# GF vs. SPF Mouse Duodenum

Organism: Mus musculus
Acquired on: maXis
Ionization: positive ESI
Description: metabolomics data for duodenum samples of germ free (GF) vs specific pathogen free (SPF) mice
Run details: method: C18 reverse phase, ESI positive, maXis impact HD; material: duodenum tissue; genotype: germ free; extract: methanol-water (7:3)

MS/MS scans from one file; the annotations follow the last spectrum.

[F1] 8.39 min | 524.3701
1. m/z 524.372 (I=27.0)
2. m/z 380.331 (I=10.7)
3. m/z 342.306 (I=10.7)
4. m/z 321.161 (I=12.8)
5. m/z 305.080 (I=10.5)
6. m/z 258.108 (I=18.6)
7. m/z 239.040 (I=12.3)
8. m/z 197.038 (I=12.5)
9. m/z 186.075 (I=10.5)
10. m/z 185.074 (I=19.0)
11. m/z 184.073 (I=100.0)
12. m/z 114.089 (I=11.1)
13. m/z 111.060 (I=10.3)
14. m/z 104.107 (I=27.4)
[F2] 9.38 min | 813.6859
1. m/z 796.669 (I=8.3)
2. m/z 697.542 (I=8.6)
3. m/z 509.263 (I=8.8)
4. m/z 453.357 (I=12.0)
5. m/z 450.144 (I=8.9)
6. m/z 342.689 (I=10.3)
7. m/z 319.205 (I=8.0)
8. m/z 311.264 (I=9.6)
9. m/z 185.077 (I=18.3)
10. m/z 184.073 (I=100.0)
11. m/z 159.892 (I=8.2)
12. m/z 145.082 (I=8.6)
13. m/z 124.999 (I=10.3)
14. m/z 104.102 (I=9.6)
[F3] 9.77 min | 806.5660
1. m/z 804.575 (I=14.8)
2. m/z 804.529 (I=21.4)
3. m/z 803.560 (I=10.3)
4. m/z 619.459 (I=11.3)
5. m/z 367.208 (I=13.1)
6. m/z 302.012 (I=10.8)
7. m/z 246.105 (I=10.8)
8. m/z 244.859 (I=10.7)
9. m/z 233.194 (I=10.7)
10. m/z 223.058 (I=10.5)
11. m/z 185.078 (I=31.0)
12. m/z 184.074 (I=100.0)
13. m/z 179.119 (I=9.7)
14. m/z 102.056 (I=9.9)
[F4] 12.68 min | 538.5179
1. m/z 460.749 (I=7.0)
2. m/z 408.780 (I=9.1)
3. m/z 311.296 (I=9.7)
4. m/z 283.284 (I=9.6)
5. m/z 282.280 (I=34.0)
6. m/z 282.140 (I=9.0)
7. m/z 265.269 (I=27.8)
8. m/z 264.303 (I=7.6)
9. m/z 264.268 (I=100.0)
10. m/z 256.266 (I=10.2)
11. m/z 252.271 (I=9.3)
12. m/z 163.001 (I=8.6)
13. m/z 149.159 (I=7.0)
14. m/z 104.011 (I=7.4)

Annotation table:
F1 (524.3701): LPC 18:0, C26H54NO7P, [M+H]+; lysophosphatidylcholine by its class-specific fragments.
Assigned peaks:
- 524.372 = C26H55NO7P+ precursor
- 184.073 = C5H15NO4P+
- 104.107 = C5H14NO+
F2 (813.6859): SM 42:2;O2, C47H93N2O6P, [M+H]+; sphingomyelin by its class-specific fragments.
Assigned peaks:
- 184.073 = C5H15NO4P+
F3 (806.5660): [M+H]+ of PC 38:6, C46H80NO8P (rule-based lipid annotation).
Assigned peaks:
- 184.074 = C5H15NO4P+
F4 (538.5179): [M+H]+ of Cer 18:1;O2/16:0, C34H67NO3 (rule-based lipid annotation).
Assigned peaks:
- 282.280 = C18H36NO+
- 264.268 = C18H34N+
